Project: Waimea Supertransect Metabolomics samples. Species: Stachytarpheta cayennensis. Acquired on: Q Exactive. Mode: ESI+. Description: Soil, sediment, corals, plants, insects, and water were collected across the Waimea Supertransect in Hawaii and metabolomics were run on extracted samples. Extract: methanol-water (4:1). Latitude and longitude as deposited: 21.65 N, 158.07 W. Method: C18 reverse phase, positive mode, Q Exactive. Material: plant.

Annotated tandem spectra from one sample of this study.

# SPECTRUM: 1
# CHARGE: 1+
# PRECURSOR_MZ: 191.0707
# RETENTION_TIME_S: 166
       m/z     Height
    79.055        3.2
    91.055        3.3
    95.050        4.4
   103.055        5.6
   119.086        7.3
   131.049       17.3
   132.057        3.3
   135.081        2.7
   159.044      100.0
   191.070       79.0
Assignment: The ion is C11H11O3+.
Peaks:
  95.050: C6H7O+ loss of C5H4O2
  103.055: C8H7+ loss of C3H4O3
  119.086: C9H11+ loss of C2O3
  131.049: C9H7O+ loss of C2H4O2
  159.044: C10H7O2+ loss of CH4O
  191.070: precursor

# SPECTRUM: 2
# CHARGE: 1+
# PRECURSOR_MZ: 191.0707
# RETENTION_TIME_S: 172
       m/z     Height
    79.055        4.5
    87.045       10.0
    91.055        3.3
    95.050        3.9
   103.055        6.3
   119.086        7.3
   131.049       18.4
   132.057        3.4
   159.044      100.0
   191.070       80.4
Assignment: The ion is C11H11O3+.
Peaks:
  79.055: C6H7+
  87.045: C4H7O2+
  103.055: C8H7+ loss of C3H4O3
  119.086: C9H11+ loss of C2O3
  131.049: C9H7O+ loss of C2H4O2
  159.044: C10H7O2+ loss of CH4O
  191.070: precursor

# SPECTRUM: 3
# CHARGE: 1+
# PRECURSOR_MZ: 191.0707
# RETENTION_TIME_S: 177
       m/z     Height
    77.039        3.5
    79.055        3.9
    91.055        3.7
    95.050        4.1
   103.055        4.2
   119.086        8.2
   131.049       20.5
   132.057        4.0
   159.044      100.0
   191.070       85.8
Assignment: The ion is C11H11O3+.
Peaks:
  95.050: C6H7O+ loss of C5H4O2
  103.055: C8H7+ loss of C3H4O3
  119.086: C9H11+ loss of C2O3
  131.049: C9H7O+ loss of C2H4O2
  159.044: C10H7O2+ loss of CH4O
  191.070: precursor

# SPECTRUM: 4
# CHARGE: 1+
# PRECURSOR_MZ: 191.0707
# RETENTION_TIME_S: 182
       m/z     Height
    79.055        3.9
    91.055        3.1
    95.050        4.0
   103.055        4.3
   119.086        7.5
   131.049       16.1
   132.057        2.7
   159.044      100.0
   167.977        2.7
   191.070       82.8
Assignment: The ion is C11H11O3+.
Peaks:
  95.050: C6H7O+ loss of C5H4O2
  103.055: C8H7+ loss of C3H4O3
  119.086: C9H11+ loss of C2O3
  131.049: C9H7O+ loss of C2H4O2
  159.044: C10H7O2+ loss of CH4O
  191.070: precursor

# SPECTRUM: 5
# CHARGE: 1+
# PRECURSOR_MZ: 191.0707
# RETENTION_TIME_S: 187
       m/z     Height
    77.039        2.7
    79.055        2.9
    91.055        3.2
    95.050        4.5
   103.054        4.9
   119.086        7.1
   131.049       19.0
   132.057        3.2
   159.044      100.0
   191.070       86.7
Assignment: The ion is C11H11O3+.
Peaks:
  95.050: C6H7O+ loss of C5H4O2
  103.054: C8H7+ loss of C3H4O3
  119.086: C9H11+ loss of C2O3
  131.049: C9H7O+ loss of C2H4O2
  159.044: C10H7O2+ loss of CH4O
  191.070: precursor

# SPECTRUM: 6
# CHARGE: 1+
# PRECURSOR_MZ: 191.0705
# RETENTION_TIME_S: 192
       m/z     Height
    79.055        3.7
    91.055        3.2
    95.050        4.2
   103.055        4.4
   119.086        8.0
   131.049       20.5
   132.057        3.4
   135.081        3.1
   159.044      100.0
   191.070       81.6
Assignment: The ion is C11H11O3+.
Peaks:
  95.050: C6H7O+ loss of C5H4O2
  103.055: C8H7+ loss of C3H4O3
  119.086: C9H11+ loss of C2O3
  131.049: C9H7O+ loss of C2H4O2
  159.044: C10H7O2+ loss of CH4O
  191.070: precursor

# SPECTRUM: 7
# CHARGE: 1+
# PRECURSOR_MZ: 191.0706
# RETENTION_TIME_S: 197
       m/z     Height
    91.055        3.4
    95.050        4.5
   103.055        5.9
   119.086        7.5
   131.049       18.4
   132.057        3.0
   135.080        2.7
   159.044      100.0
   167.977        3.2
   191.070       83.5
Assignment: The ion is C11H11O3+.
Peaks:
  95.050: C6H7O+ loss of C5H4O2
  103.055: C8H7+ loss of C3H4O3
  119.086: C9H11+ loss of C2O3
  131.049: C9H7O+ loss of C2H4O2
  159.044: C10H7O2+ loss of CH4O
  191.070: precursor

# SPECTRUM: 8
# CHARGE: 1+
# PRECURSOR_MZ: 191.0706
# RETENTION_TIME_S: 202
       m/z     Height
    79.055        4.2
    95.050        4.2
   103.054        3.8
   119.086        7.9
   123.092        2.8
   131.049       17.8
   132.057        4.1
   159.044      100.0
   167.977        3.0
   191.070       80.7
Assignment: The ion is C11H11O3+.
Peaks:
  79.055: C6H7+
  95.050: C6H7O+ loss of C5H4O2
  119.086: C9H11+ loss of C2O3
  131.049: C9H7O+ loss of C2H4O2
  159.044: C10H7O2+ loss of CH4O
  191.070: precursor

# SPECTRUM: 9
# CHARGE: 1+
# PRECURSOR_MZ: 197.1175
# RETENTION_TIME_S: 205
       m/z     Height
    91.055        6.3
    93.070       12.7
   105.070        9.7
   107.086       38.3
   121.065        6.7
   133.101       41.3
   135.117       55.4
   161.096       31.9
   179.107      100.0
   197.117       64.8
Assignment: Loliolide, C11H16O3, [M+H]+, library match (level 2). SMILES CC1(C)CC(O)CC2(C)OC(=O)C=C12.
Peaks:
  91.055: C7H7+
  93.070: C7H9+
  105.070: C8H9+ loss of C3H8O3
  107.086: C8H11+ loss of C3H6O3
  121.065: C8H9O+ loss of C3H8O2
  133.101: C10H13+ loss of CH2O2 + H2O
  135.117: C10H15+ loss of CH2O3
  161.096: C11H13O+ loss of 2 H2O
  179.107: C11H15O2+ loss of H2O
  197.117: precursor

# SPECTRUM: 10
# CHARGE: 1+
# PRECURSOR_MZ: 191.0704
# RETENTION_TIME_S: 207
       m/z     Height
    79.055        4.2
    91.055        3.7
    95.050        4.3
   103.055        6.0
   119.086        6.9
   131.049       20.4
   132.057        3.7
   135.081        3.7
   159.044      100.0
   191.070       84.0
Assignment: The ion is C11H11O3+.
Peaks:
  79.055: C6H7+
  95.050: C6H7O+ loss of C5H4O2
  103.055: C8H7+ loss of C3H4O3
  119.086: C9H11+ loss of C2O3
  131.049: C9H7O+ loss of C2H4O2
  159.044: C10H7O2+ loss of CH4O
  191.070: precursor

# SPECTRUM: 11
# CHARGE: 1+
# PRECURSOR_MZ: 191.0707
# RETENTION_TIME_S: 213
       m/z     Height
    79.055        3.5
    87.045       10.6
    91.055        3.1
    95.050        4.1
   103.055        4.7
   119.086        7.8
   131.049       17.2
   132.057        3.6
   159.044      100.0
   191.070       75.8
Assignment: The ion is C11H11O3+.
Peaks:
  87.045: C4H7O2+
  95.050: C6H7O+ loss of C5H4O2
  103.055: C8H7+ loss of C3H4O3
  119.086: C9H11+ loss of C2O3
  131.049: C9H7O+ loss of C2H4O2
  159.044: C10H7O2+ loss of CH4O
  191.070: precursor

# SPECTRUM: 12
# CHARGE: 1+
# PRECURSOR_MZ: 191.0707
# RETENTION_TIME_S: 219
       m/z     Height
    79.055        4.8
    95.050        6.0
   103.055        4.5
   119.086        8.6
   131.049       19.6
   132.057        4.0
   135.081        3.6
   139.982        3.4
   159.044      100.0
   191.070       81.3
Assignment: The ion is C11H11O3+.
Peaks:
  79.055: C6H7+
  95.050: C6H7O+ loss of C5H4O2
  103.055: C8H7+ loss of C3H4O3
  119.086: C9H11+ loss of C2O3
  131.049: C9H7O+ loss of C2H4O2
  159.044: C10H7O2+ loss of CH4O
  191.070: precursor

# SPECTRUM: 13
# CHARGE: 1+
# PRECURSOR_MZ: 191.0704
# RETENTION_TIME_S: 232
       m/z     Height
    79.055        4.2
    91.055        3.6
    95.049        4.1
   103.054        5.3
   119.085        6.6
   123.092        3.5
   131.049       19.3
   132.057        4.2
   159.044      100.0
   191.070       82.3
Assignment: The ion is C11H11O3+.
Peaks:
  79.055: C6H7+
  95.049: C6H7O+ loss of C5H4O2
  103.054: C8H7+ loss of C3H4O3
  119.085: C9H11+ loss of C2O3
  131.049: C9H7O+ loss of C2H4O2
  159.044: C10H7O2+ loss of CH4O
  191.070: precursor

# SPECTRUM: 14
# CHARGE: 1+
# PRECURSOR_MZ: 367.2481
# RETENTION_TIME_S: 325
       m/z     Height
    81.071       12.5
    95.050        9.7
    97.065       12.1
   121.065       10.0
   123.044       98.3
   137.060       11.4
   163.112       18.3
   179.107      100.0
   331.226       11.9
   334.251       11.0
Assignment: The ion is C21H35O5+.
Peaks:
  81.071: C6H9+
  95.050: C6H7O+
  97.065: C6H9O+
  121.065: C8H9O+
  123.044: C7H7O2+
  137.060: C8H9O2+
  163.112: C11H15O+
  179.107: C11H15O2+

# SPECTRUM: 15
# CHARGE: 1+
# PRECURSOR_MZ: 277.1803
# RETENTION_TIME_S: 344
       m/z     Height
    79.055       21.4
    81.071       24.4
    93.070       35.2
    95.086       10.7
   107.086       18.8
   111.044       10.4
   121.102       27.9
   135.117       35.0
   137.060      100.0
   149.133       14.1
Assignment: The ion is C17H25O3+.
Peaks:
  79.055: C6H7+
  81.071: C6H9+
  93.070: C7H9+
  95.086: C7H11+
  107.086: C8H11+
  111.044: C6H7O2+
  121.102: C9H13+
  135.117: C10H15+
  137.060: C8H9O2+
  149.133: C11H17+

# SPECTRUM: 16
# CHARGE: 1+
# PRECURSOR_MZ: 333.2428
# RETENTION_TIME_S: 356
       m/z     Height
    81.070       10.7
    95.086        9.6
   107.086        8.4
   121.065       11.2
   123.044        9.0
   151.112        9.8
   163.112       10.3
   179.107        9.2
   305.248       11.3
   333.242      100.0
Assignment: The ion is C21H33O3+.
Peaks:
  81.070: C6H9+
  95.086: C7H11+
  107.086: C8H11+
  121.065: C8H9O+
  123.044: C7H7O2+
  151.112: C10H15O+
  163.112: C11H15O+
  179.107: C11H15O2+
  305.248: C20H33O2+ loss of CO
  333.242: precursor

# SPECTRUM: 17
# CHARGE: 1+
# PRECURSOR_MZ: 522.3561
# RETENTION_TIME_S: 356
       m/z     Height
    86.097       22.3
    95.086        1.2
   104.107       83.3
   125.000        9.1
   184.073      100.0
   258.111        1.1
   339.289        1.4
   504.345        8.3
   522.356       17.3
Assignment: Level 3: LPC 18:1 | C26H52NO7P | [M+H]+.
Peaks:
  86.097: C5H12N+
  104.107: C5H14NO+
  125.000: C2H6O4P+
  184.073: C5H15NO4P+
  504.345: C26H51NO6P+ loss of H2O
  522.356: precursor

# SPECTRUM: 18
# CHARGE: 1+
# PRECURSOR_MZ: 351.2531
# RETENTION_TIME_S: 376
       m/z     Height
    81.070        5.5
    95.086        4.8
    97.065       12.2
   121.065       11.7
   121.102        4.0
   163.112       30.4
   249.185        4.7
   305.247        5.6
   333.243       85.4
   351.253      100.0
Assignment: The ion is C21H35O4+.
Peaks:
  81.070: C6H9+
  95.086: C7H11+
  97.065: C6H9O+
  121.065: C8H9O+
  121.102: C9H13+
  163.112: C11H15O+
  249.185: C16H25O2+
  333.243: C21H33O3+ loss of H2O
  351.253: precursor

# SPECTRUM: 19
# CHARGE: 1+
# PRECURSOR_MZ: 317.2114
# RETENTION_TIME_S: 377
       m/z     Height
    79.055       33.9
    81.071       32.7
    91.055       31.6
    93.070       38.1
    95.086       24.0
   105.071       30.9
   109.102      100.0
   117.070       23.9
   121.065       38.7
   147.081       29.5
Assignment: The ion is C20H29O3+.
Peaks:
  79.055: C6H7+
  81.071: C6H9+
  91.055: C7H7+
  93.070: C7H9+
  95.086: C7H11+
  105.071: C8H9+
  109.102: C8H13+
  117.070: C9H9+
  121.065: C8H9O+
  147.081: C10H11O+

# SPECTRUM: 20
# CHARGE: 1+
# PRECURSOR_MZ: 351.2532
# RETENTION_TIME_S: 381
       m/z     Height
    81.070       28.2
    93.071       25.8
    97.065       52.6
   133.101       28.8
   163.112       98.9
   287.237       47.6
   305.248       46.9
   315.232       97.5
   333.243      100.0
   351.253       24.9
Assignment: The ion is C21H35O4+.
Peaks:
  81.070: C6H9+
  93.071: C7H9+
  97.065: C6H9O+
  133.101: C10H13+
  163.112: C11H15O+
  287.237: C20H31O+ loss of CH2O2 + H2O
  305.248: C20H33O2+ loss of CH2O2
  333.243: C21H33O3+ loss of H2O
  351.253: precursor

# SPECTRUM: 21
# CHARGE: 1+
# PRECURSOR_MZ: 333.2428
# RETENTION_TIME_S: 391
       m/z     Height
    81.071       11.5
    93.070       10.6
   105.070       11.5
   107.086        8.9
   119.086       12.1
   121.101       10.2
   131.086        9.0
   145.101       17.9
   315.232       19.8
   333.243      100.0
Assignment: The ion is C21H33O3+.
Peaks:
  81.071: C6H9+
  93.070: C7H9+
  105.070: C8H9+
  107.086: C8H11+
  119.086: C9H11+
  121.101: C9H13+
  131.086: C10H11+
  145.101: C11H13+
  315.232: C21H31O2+ loss of H2O
  333.243: precursor

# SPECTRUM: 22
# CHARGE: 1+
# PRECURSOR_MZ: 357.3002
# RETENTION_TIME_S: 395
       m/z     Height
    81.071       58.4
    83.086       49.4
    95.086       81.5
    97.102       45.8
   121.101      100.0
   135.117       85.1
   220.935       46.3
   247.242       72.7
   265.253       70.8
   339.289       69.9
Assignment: C21H40O4, seen as [M+H]+: MG 18:1. Double-bond position and branching are not determined. Class: monoacylglycerol.
Peaks:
  81.071: C6H9+
  83.086: C6H11+
  95.086: C7H11+
  97.102: C7H13+
  121.101: C9H13+
  135.117: C10H15+
  247.242: C18H31+
  265.253: C18H33O+ loss of C3H8O3
  339.289: C21H39O3+ loss of H2O

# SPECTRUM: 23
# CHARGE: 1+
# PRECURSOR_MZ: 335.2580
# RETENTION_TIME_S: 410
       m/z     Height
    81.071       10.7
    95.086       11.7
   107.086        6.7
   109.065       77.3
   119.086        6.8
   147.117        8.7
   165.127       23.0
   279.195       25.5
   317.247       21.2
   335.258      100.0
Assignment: The ion is C21H35O3+.
Peaks:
  81.071: C6H9+
  95.086: C7H11+
  107.086: C8H11+
  109.065: C7H9O+
  119.086: C9H11+
  147.117: C11H15+
  165.127: C11H17O+
  335.258: precursor

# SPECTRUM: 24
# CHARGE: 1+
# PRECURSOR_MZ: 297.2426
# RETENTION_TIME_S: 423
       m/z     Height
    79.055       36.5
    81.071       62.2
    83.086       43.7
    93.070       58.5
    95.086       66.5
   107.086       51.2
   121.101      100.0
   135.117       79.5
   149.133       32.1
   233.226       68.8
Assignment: The ion is C18H33O3+.
Peaks:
  79.055: C6H7+
  81.071: C6H9+
  83.086: C6H11+
  93.070: C7H9+
  95.086: C7H11+
  107.086: C8H11+
  121.101: C9H13+
  135.117: C10H15+
  149.133: C11H17+
  233.226: C17H29+ loss of CH2O2 + H2O

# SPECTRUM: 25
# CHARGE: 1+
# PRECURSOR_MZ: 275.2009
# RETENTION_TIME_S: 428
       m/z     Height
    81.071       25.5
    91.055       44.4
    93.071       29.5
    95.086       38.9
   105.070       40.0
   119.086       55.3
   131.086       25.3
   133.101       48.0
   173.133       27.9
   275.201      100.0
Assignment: The ion is C18H27O2+. Likely class: Fatty Acyls.
Peaks:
  81.071: C6H9+
  91.055: C7H7+
  93.071: C7H9+
  95.086: C7H11+
  105.070: C8H9+
  119.086: C9H11+
  131.086: C10H11+
  133.101: C10H13+
  173.133: C13H17+
  275.201: precursor

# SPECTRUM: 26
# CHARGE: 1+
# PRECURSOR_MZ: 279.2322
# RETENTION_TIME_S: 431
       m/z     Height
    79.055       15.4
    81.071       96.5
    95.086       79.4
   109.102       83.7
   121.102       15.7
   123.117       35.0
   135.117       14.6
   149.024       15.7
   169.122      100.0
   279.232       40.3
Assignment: The ion is C18H31O2+. Likely class: Fatty Acyls.
Peaks:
  79.055: C6H7+
  81.071: C6H9+
  95.086: C7H11+
  109.102: C8H13+
  121.102: C9H13+
  123.117: C9H15+
  135.117: C10H15+
  169.122: C10H17O2+
  279.232: precursor

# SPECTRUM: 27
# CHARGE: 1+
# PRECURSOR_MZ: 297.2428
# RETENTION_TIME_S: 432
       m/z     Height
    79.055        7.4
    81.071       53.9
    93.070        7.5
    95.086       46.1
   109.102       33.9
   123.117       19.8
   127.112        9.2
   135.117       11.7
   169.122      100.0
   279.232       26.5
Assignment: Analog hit: FA 18:2 | [M+H-H2O]+ | delta +34.0055 | +H2O2. That gives C18H33O3+. The link is tentative.
Peaks:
  79.055: C6H7+
  81.071: C6H9+
  93.070: C7H9+
  95.086: C7H11+
  109.102: C8H13+
  123.117: C9H15+
  127.112: C8H15O+
  135.117: C10H15+
  169.122: C10H17O2+
  279.232: C18H31O2+ loss of H2O

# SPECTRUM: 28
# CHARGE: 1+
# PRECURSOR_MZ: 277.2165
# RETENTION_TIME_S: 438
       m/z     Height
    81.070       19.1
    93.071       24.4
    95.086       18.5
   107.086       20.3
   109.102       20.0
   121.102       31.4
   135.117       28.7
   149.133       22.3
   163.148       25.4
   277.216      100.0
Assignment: The ion is C18H29O2+.
Peaks:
  81.070: C6H9+
  93.071: C7H9+
  95.086: C7H11+
  107.086: C8H11+
  109.102: C8H13+
  121.102: C9H13+
  135.117: C10H15+
  149.133: C11H17+
  163.148: C12H19+
  277.216: precursor

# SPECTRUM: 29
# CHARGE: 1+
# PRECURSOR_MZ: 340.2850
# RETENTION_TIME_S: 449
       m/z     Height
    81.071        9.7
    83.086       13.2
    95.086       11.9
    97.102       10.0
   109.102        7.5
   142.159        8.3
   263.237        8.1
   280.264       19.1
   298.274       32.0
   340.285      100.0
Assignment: The ion is C20H38NO3+.
Peaks:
  81.071: C6H9+
  83.086: C6H11+
  95.086: C7H11+
  97.102: C7H13+
  109.102: C8H13+
  142.159: C9H20N+
  280.264: C18H34NO+ loss of C2H4O2
  298.274: C18H36NO2+ loss of C2H2O
  340.285: precursor

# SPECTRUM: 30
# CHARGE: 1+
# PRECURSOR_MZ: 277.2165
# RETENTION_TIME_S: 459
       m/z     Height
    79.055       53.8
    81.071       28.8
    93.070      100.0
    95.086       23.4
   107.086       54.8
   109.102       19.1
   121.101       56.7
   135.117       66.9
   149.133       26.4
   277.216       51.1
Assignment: The ion is C18H29O2+.
Peaks:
  79.055: C6H7+
  81.071: C6H9+
  93.070: C7H9+
  95.086: C7H11+
  107.086: C8H11+
  109.102: C8H13+
  121.101: C9H13+
  135.117: C10H15+
  149.133: C11H17+
  277.216: precursor
